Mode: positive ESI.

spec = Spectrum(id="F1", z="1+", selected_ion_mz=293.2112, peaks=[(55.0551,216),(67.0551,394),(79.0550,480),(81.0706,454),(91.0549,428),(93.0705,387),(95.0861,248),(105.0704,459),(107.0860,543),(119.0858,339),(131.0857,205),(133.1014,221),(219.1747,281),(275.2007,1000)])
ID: Main product ions: 275.2007 C18H27O2+, 107.0860 C8H11+, 105.0704 C8H9+, 91.0549 C7H7+, 81.0706 C6H9+, 79.0550 C6H7+. The ion is C18H29O3+. Class: Fatty Acyls. Energy setting: 27.5.

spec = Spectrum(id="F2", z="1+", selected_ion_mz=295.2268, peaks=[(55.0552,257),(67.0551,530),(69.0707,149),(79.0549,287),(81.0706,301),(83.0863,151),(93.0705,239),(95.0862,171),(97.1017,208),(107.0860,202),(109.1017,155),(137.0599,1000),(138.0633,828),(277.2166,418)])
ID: Main product ions: 137.0599 C8H9O2+, 67.0551 C5H7+. The ion is C18H31O3+. Energy setting: 27.5.

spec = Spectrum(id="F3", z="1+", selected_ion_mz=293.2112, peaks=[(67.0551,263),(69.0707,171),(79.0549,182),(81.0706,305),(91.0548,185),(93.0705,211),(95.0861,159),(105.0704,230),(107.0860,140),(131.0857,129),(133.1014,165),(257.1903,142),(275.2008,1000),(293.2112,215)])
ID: Assigned ions: 275.2008 C18H27O2+, 81.0706 C6H9+. Likely formula C18H28O3 ([M+H]+, ion C18H29O3+). Class: Fatty Acyls. Energy setting: 27.5.

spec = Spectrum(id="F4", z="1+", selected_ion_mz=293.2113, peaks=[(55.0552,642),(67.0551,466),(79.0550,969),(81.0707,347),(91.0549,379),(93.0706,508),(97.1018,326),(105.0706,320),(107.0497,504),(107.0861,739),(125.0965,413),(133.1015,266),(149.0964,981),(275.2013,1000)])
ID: Fragments: 275.2013 C18H27O2+, 149.0964 C10H13O+, 107.0861 C8H11+, 93.0706 C7H9+, 79.0550 C6H7+, 55.0552 C4H7+. The ion is C18H29O3+. Class: Fatty Acyls. Energy setting: 27.5.

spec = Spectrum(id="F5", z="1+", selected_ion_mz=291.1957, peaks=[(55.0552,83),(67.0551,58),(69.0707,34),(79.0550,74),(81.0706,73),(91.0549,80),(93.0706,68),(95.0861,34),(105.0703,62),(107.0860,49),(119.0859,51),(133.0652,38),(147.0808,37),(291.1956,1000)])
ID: Peaks explained: 91.0549 C7H7+, 81.0706 C6H9+, 79.0550 C6H7+, 55.0552 C4H7+. The ion is C18H27O3+. Energy setting: 27.5.

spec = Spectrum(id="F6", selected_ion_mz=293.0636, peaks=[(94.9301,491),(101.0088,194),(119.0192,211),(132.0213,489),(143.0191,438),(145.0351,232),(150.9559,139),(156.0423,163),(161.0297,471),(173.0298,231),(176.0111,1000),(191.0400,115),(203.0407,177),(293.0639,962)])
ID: No confident match or formula. Energy setting: 27.5.

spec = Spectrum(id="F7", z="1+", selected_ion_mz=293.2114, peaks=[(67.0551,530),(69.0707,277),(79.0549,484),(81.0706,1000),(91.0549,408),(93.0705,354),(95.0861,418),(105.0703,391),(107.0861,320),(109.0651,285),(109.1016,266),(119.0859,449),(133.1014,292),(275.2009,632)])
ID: Peaks explained: 275.2009 C18H27O2+, 81.0706 C6H9+, 67.0551 C5H7+. The ion is C18H29O3+. Class: Fatty Acyls. Energy setting: 27.5.

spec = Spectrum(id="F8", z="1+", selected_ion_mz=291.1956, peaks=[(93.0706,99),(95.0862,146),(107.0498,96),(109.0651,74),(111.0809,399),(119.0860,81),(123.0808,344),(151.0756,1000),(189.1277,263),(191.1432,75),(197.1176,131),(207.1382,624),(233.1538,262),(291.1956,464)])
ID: Assigned ions: 207.1382 C13H19O2+, 151.0756 C9H11O2+. The ion is C18H27O3+. Energy setting: 27.5.

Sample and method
Study organism: Helianthus annuus
MS platform: Q Exactive
Project: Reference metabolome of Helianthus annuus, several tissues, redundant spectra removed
